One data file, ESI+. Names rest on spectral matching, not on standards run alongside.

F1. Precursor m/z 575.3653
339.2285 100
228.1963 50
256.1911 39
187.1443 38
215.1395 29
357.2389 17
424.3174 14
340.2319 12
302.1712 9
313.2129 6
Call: Ion C27H51N4O9+, likely [M+H]+ of C27H50N4O9; structure open. Confidence 0.99. Retention 5.1 min.
Annotated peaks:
  187.1443: C9H19N2O2+
  215.1395: C10H19N2O3+
  228.1963: C13H26NO2+
  256.1911: C14H26NO3+
  302.1712: C13H24N3O5+
  313.2129: C16H29N2O4+
  339.2285: C18H31N2O4+
  357.2389: C18H33N2O5+
  424.3174: C23H42N3O4+ (C4H9NO5 lost)

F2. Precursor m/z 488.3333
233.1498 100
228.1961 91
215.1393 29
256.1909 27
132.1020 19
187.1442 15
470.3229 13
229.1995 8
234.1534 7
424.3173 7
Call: Ion C24H46N3O7+, likely [M+H]+ of C24H45N3O7; structure open. Class: Polypeptides. Confidence 1.00. Retention 5.6 min.
Annotated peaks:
  132.1020: C6H14NO2+
  187.1442: C9H19N2O2+
  215.1393: C10H19N2O3+
  228.1961: C13H26NO2+
  233.1498: C10H21N2O4+
  256.1909: C14H26NO3+
  424.3173: C23H42N3O4+ (CH2O2 + H2O lost)
  470.3229: C24H44N3O6+ (H2O lost)

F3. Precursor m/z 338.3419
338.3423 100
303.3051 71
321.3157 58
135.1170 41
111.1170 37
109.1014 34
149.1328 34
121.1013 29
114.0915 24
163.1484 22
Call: C22H43NO, seen as [M+H]+: FA 22:1 amide. The chain is known only by its carbons and double bonds. Retention 8.9 min.
Annotated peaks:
  109.1014: C8H13+
  111.1170: C8H15+
  114.0915: C6H12NO+
  121.1013: C9H13+
  135.1170: C10H15+
  149.1328: C11H17+ (C11H27NO lost)
  163.1484: C12H19+ (C10H25NO lost)
  303.3051: C22H39+ (H2O + NH3 lost)
  321.3157: C22H41O+ (NH3 lost)
  338.3423: C22H44NO+ precursor

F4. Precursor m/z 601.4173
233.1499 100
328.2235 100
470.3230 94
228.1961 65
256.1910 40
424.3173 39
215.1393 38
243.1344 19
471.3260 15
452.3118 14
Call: Ion C30H57N4O8+, likely [M+H]+ of C30H56N4O8; structure open. Confidence 0.99. Retention 5.3 min.
Annotated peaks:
  215.1393: C10H19N2O3+
  228.1961: C13H26NO2+
  233.1499: C10H21N2O4+
  243.1344: C11H19N2O4+
  256.1910: C14H26NO3+
  328.2235: C16H30N3O4+
  424.3173: C23H42N3O4+ (C7H15NO4 lost)
  452.3118: C24H42N3O5+ (C6H15NO3 lost)
  470.3230: C24H44N3O6+ (C6H13NO2 lost)

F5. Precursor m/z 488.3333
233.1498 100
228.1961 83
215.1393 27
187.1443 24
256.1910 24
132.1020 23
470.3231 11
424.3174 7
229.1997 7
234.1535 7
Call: Ion C24H46N3O7+, likely [M+H]+ of C24H45N3O7; structure open. Class: Polypeptides. Confidence 1.00. Retention 5.5 min.
Annotated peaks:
  132.1020: C6H14NO2+
  187.1443: C9H19N2O2+
  215.1393: C10H19N2O3+
  228.1961: C13H26NO2+
  233.1498: C10H21N2O4+
  256.1910: C14H26NO3+
  424.3174: C23H42N3O4+ (CH2O2 + H2O lost)
  470.3231: C24H44N3O6+ (H2O lost)

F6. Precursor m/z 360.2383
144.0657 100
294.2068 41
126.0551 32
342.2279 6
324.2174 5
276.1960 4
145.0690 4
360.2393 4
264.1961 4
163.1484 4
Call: Composition C18H34NO6+; not identified further. Confidence 1.00. Retention 4.6 min.
Annotated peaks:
  126.0551: C6H8NO2+
  144.0657: C6H10NO3+
  276.1960: C17H26NO2+ (CH8O4 lost)
  294.2068: C17H28NO3+ (CH6O3 lost)
  324.2174: C18H30NO4+ (2 H2O lost)
  342.2279: C18H32NO5+ (H2O lost)
  360.2393: C18H34NO6+ precursor

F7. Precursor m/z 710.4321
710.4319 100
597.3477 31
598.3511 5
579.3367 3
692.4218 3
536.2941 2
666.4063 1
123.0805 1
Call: Formula C40H52FN9O2 ([M+H]+), rings plus double bonds: 19. No structure assigned. Retention 5.9 min.
Annotated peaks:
  536.2941: C32H35FN7+ (C8H18N2O2 lost)
  666.4063: C38H49FN9O+ (C2H4O lost)
  692.4218: C40H51FN9O+ (H2O lost)
  710.4319: C40H53FN9O2+ precursor

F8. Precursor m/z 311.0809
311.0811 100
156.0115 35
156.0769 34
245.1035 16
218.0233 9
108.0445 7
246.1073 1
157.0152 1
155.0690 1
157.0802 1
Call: Putatively Sulfadimethoxine (C12H14N4O4S, [M+H]+): COc1cc(NS(=O)(=O)c2ccc(N)cc2)nc(OC)n1 Isomers are not excluded. Belongs to Benzene and substituted derivatives. Retention 3.9 min.
Annotated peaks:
  108.0445: C6H6NO+
  156.0115: C6H6NO2S+ from *S(=O)(=O)c1ccc(N)cc1
  156.0769: C6H10N3O2+ from *Nc1cc(OC)nc(OC)n1
  218.0233: C6H8N3O4S+ from *S(=O)(=O)Nc1cc(OC)nc(OC)n1
  245.1035: C12H13N4O2+ (H2O2S lost)
  311.0811: C12H15N4O4S+ precursor

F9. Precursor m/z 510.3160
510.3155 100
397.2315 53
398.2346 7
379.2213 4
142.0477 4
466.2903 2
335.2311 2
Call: Ion C24H45N3NaO7+, likely [M+Na]+ of C24H45N3O7; structure open. Class: Polypeptides. Another ion of the same compound would help confirm this. Confidence 0.91. Retention 5.5 min.
Annotated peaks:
  142.0477: C4H9NNaO3+
  379.2213: C18H32N2NaO5+ (C6H13NO2 lost)
  397.2315: C18H34N2NaO6+ (C6H11NO lost)
  510.3155: C24H45N3NaO7+ precursor

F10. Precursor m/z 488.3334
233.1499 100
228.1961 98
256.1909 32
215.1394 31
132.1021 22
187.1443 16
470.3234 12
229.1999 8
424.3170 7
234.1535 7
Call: Ion C24H46N3O7+, likely [M+H]+ of C24H45N3O7; structure open. Class: Polypeptides. Confidence 1.00. Retention 5.7 min.
Annotated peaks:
  132.1021: C6H14NO2+
  187.1443: C9H19N2O2+
  215.1394: C10H19N2O3+
  228.1961: C13H26NO2+
  233.1499: C10H21N2O4+
  256.1909: C14H26NO3+
  424.3170: C23H42N3O4+ (CH2O2 + H2O lost)
  470.3234: C24H44N3O6+ (H2O lost)

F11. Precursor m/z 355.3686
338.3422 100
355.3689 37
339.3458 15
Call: Ion C22H47N2O+, likely [M+H]+ of C22H46N2O; structure open. Confidence 0.87. Retention 6.3 min.
Annotated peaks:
  338.3422: C22H44NO+ (NH3 lost)
  355.3689: C22H47N2O+ precursor
Possible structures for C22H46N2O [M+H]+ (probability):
  4-amino-N-octadecylbutanamide, CCCCCCCCCCCCCCCCCCNC(=O)CCCN (0.10)
  CCCCCCCCCCCCCCCCC(=O)NCCCCCN (in silico) (0.05)
  CCCCCCCCCCCCCCCCCCC(=O)NCCCN (in silico) (0.03)
  other (0.82)

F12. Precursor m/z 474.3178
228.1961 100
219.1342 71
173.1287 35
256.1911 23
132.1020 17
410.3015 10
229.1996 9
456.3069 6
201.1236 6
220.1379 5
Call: Ion C23H44N3O7+, likely [M+H]+ of C23H43N3O7; structure open. Class: Carboxylic acids and derivatives. Confidence 1.00. Retention 5.4 min.
Annotated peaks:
  132.1020: C6H14NO2+
  173.1287: C8H17N2O2+
  201.1236: C9H17N2O3+
  219.1342: C9H19N2O4+
  228.1961: C13H26NO2+
  256.1911: C14H26NO3+
  410.3015: C22H40N3O4+ (CH2O2 + H2O lost)
  456.3069: C23H42N3O6+ (H2O lost)

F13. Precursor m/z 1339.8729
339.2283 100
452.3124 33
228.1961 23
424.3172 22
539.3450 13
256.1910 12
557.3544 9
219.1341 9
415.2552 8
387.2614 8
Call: No annotation. Retention 8.1 min.

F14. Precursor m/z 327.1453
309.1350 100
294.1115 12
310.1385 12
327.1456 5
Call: Tentative composition C17H19N4O3+. Confidence 0.85. Retention 5.1 min.
Annotated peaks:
  294.1115: C16H14N4O2+•
  309.1350: C17H17N4O2+ (H2O lost)
  327.1456: C17H19N4O3+ precursor

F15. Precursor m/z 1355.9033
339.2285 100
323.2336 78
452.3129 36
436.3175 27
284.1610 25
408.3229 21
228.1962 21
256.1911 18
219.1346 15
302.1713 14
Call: Not annotated. Retention 7.8 min.

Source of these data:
Organism or sample type: Pseudomonas sp. GM79
Mass spectrometer: Q Exactive
Sample: medium: R2A; method: C18 reverse phase, positive mode, Q Exactive; extract: methanol-water (1:1); strain: Pseudomonas sp. GM79; material: culture supernatant
Data set: Populus trees 153 microbial isolates
